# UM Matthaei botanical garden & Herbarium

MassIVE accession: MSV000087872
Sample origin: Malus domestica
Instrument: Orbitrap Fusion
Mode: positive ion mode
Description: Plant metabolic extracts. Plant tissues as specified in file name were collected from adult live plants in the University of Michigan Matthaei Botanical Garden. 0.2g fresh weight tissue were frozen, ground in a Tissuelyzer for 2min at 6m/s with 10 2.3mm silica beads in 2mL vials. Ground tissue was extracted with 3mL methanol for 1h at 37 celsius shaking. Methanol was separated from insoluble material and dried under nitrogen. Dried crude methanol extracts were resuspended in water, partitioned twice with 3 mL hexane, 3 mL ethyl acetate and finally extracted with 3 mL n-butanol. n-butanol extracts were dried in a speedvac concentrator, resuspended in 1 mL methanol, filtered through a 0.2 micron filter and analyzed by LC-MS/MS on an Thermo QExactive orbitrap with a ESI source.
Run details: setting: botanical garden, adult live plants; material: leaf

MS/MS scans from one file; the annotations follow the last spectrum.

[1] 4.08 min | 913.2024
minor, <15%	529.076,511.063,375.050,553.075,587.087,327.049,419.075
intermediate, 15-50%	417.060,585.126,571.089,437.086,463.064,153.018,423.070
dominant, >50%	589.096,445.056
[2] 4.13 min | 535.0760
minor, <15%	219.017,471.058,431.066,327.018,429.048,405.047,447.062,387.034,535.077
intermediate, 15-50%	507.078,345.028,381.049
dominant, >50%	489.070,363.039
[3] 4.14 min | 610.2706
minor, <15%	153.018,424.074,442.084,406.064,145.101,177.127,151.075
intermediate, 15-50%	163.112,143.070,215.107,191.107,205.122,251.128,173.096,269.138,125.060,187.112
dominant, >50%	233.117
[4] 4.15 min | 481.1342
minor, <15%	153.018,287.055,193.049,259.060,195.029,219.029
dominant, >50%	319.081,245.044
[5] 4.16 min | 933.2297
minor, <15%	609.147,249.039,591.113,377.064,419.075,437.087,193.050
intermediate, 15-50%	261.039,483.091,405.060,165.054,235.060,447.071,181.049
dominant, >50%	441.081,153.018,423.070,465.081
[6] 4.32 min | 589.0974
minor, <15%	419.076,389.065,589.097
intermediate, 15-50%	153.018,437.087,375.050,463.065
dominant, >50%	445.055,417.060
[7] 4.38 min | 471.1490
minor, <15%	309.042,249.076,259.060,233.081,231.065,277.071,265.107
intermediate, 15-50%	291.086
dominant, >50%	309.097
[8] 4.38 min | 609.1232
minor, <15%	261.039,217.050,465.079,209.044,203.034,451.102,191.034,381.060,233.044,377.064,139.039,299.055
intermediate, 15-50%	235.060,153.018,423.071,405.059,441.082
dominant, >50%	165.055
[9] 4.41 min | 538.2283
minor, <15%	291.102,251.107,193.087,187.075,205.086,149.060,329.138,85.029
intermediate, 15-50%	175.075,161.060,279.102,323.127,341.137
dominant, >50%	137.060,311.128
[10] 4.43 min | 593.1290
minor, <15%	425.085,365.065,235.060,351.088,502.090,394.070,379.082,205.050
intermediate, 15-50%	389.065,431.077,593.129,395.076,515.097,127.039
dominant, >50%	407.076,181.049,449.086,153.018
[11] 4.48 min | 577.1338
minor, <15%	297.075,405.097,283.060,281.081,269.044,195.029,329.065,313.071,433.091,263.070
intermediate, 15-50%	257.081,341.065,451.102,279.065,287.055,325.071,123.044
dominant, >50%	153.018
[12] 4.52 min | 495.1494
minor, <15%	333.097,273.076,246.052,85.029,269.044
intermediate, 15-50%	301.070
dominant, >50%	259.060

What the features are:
1 (913.2024): Not annotated.
2 (535.0760): Unknown.
3 (610.2706): C26H44NO15+; most likely C26H40O15 as [M+NH4]+. No structure assigned.
Peak assignments: 125.060 = C7H9O2+; 143.070 = C7H11O3+; 145.101 = C11H13+; 151.075 = C9H11O2+; 153.018 = C7H5O4+; 163.112 = C11H15O+; 173.096 = C12H13O+; 177.127 = C12H17O+; 187.112 = C13H15O+; 191.107 = C12H15O2+; 205.122 = C13H17O2+; 215.107 = C14H15O2+; 233.117 = C14H17O3+; 251.128 = C14H19O4+; 269.138 = C14H21O5+; 424.074 = C14H18NO14+; 442.084 = C14H20NO15+
4 (481.1342): C22H25O12+; most likely C22H24O12 as [M+H]+. No structure assigned.
Peak assignments: 153.018 = C7H5O4+; 193.049 = C10H9O4+; 195.029 = C9H7O5+; 219.029 = C11H7O5+; 245.044 = C13H9O5+; 259.060 = C14H11O5+; 287.055 = C15H11O6+; 319.081 = C16H15O7+
5 (933.2297): C42H45O24+; most likely C42H44O24 as [M+H]+. No structure assigned.
Peak assignments: 153.018 = C7H5O4+; 165.054 = C9H9O3+; 181.049 = C9H9O4+; 193.050 = C10H9O4+; 235.060 = C12H11O5+; 249.039 = C12H9O6+; 261.039 = C13H9O6+; 377.064 = C21H13O7+; 405.060 = C22H13O8+; 419.075 = C23H15O8+; 423.070 = C22H15O9+; 437.087 = C23H17O9+; 441.081 = C22H17O10+; 447.071 = C24H15O9+; 465.081 = C24H17O10+; 483.091 = C24H19O11+; 591.113 = C30H23O13+; 609.147 = C27H29O16+
6 (589.0974): The ion is C30H21O13+. Likely class: Flavonoids. (p = 1.00).
Peak assignments: 153.018 = C7H5O4+; 375.050 = C21H11O7+; 389.065 = C22H13O7+; 417.060 = C23H13O8+; 419.076 = C23H15O8+; 437.087 = C23H17O9+; 445.055 = C24H13O9+; 463.065 = C24H15O10+; 589.097 = C30H21O13+ (precursor)
7 (471.1490): The ion is C21H27O12+.
Peak assignments: 231.065 = C13H11O4+; 233.081 = C13H13O4+; 249.076 = C13H13O5+; 259.060 = C14H11O5+; 265.107 = C14H17O5+; 277.071 = C14H13O6+; 291.086 = C15H15O6+; 309.097 = C15H17O7+
8 (609.1232): C30H25O14+; most likely C30H24O14 as [M+H]+. No structure assigned.
Peak assignments: 139.039 = C7H7O3+; 153.018 = C7H5O4+; 165.055 = C9H9O3+; 191.034 = C10H7O4+; 203.034 = C11H7O4+; 209.044 = C10H9O5+; 217.050 = C12H9O4+; 233.044 = C12H9O5+; 235.060 = C12H11O5+; 261.039 = C13H9O6+; 299.055 = C16H11O6+; 381.060 = C20H13O8+; 405.059 = C22H13O8+; 423.071 = C22H15O9+; 441.082 = C22H17O10+; 451.102 = C24H19O9+
Ranked candidates for C30H24O14 [M+H]+: O=C1C(O)=C2c3c(C4Oc5cc(O)cc(O)c5CC4O)cc(O)c(O)c3OC23CC1(O)OC1Cc2c(O)cc(O)cc2OC13: 0.07; Oc1cc(O)c2c(c1)OC1(c3cc(O)c(O)c(O)c3)Oc3cc4c(c(O)c3C2C1O)CC(O)C(c1cc(O)c(O)c(O)c1)O4: 0.04; not listed: 0.89
9 (538.2283): Formula C26H32O11, ion [M+NH4]+. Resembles Dehydrodiconiferyl alcohol 4-O-beta-D-glucopyranoside (COc1cc(C2Oc3c(OC)cc(C=CCO)cc3C2CO)ccc1OC1OC(CO)C(O)C(O)C1O) but not peak for peak; possibly an isomer.
Peak assignments: 85.029 = C4H5O2+; 137.060 = C8H9O2+; 149.060 = C9H9O2+; 161.060 = C10H9O2+; 175.075 = C11H11O2+; 187.075 = C12H11O2+; 193.087 = C11H13O3+; 205.086 = C12H13O3+; 251.107 = C17H15O2+; 279.102 = C18H15O3+; 291.102 = C19H15O3+; 311.128 = C19H19O4+; 329.138 = C19H21O5+; 341.137 = C20H21O5+
10 (593.1290): The ion is C30H25O13+.
Peak assignments: 127.039 = C6H7O3+; 153.018 = C7H5O4+; 181.049 = C9H9O4+; 205.050 = C11H9O4+; 235.060 = C12H11O5+; 351.088 = C20H15O6+; 365.065 = C20H13O7+; 379.082 = C21H15O7+; 389.065 = C22H13O7+; 395.076 = C21H15O8+; 407.076 = C22H15O8+; 425.085 = C22H17O9+; 431.077 = C24H15O8+; 449.086 = C24H17O9+; 502.090 = C27H18O10+•; 515.097 = C28H19O10+ (loss of C2H6O3); 593.129 = C30H25O13+ (precursor)
11 (577.1338): C30H25O12+; most likely C30H24O12 as [M+H]+. No structure assigned.
Peak assignments: 123.044 = C7H7O2+; 153.018 = C7H5O4+; 195.029 = C9H7O5+; 257.081 = C15H13O4+; 263.070 = C17H11O3+; 269.044 = C15H9O5+; 279.065 = C17H11O4+; 281.081 = C17H13O4+; 283.060 = C16H11O5+; 287.055 = C15H11O6+; 297.075 = C17H13O5+; 313.071 = C17H13O6+; 325.071 = C18H13O6+; 329.065 = C17H13O7+; 341.065 = C18H13O7+; 405.097 = C23H17O7+; 433.091 = C24H17O8+; 451.102 = C24H19O9+
12 (495.1494): The ion is C23H27O12+. (p = 0.99).
Peak assignments: 85.029 = C4H5O2+; 259.060 = C14H11O5+; 269.044 = C15H9O5+; 273.076 = C15H13O5+; 301.070 = C16H13O6+; 333.097 = C17H17O7+
